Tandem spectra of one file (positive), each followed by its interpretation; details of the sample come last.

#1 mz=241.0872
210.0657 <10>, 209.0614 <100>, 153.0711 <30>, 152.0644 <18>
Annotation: Neutral formula C15H12O3 ([M+H]+); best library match Methyl 2-benzoylbenzoate, SMILES O=C(OC)c1ccccc1C(=O)c1ccccc1. Retention time: 5.3 min.
Assigned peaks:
- 153.0711 C12H9+ (loss of C3H4O3)
- 209.0614 C14H9O2+ (loss of CH4O)

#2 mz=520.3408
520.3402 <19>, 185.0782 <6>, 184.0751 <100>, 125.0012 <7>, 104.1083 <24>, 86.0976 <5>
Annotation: Level 3: LPC 18:2 | C26H50NO7P | [M+H]+. Retention time: 6.2 min.
Assigned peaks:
- 86.0976 C5H12N+
- 104.1083 C5H14NO+
- 125.0012 C2H6O4P+
- 184.0751 C5H15NO4P+
- 520.3402 precursor

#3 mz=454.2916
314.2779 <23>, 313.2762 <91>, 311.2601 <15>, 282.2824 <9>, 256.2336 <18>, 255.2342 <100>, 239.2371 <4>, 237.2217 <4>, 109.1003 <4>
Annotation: lysophosphatidylethanolamine; LPE 16:0; C21H44NO7P; [M+H]+. The spectrum gives chain length, not branching or attachment site. Retention time: 6.3 min.
Assigned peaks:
- 237.2217 C16H29O+
- 239.2371 C16H31O+
- 255.2342 C16H31O2+
- 282.2824 C18H36NO+
- 311.2601 C19H35O3+
- 313.2762 C19H37O3+

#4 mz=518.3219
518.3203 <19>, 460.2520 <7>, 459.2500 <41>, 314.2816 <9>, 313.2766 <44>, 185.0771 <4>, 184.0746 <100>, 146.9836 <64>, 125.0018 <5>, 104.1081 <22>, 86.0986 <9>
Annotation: The ion is C24H50NNaO7P+. Confidence 1.00. Retention time: 6.3 min.
Assigned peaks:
- 86.0986 C5H12N+
- 104.1081 C5H14NO+
- 146.9836 C2H5NaO4P+
- 313.2766 C19H37O3+
- 459.2500 C21H41NaO7P+ (loss of C3H9N)

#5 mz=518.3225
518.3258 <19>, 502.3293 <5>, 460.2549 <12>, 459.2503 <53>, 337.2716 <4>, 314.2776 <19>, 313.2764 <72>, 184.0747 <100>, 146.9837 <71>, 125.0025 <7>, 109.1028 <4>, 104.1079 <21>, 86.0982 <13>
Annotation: The ion is C24H50NNaO7P+. Confidence 1.00. Retention time: 6.3 min.
Assigned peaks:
- 86.0982 C5H12N+
- 104.1079 C5H14NO+
- 109.1028 C8H13+
- 146.9837 C2H5NaO4P+
- 313.2764 C19H37O3+
- 459.2503 C21H41NaO7P+ (loss of C3H9N)
- 518.3258 precursor

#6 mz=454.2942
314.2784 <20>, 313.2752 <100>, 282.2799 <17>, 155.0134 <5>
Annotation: Level 3: LPE 16:0 | C21H44NO7P | [M+H]+. The spectrum gives chain length, not branching or attachment site. Retention time: 6.4 min.
Assigned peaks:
- 282.2799 C18H36NO+
- 313.2752 C19H37O3+

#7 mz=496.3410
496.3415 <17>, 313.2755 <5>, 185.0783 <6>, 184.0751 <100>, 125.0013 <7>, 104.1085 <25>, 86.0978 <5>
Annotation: Level 3: LPC 16:0 | C24H50NO7P | [M+H]+. Retention time: 6.4 min.
Assigned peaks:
- 86.0978 C5H12N+
- 104.1085 C5H14NO+
- 125.0013 C2H6O4P+
- 184.0751 C5H15NO4P+
- 313.2755 C19H37O3+
- 496.3415 precursor

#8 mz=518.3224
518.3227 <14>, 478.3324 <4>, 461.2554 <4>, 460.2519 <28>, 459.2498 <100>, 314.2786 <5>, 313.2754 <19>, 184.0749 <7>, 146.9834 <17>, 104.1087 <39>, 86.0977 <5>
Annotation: Tentative: LPC 16:0 (C24H50NO7P, [M+Na]+). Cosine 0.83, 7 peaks. Retention time: 6.4 min.
Assigned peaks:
- 86.0977 C5H12N+
- 104.1087 C5H14NO+
- 146.9834 C2H5NaO4P+
- 313.2754 C19H37O3+
- 459.2498 C21H41NaO7P+ (loss of C3H9N)
- 518.3227 precursor

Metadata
Source: Mus musculus
Acquired on: impact
Study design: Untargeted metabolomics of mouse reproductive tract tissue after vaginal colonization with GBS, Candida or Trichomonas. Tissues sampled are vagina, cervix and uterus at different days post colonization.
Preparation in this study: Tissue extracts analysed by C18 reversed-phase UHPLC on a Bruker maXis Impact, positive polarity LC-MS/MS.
Treatment: Trichomonas colonization
Method: C18 RP-UHPLC positive maXis Impact
Material: cervix
MassIVE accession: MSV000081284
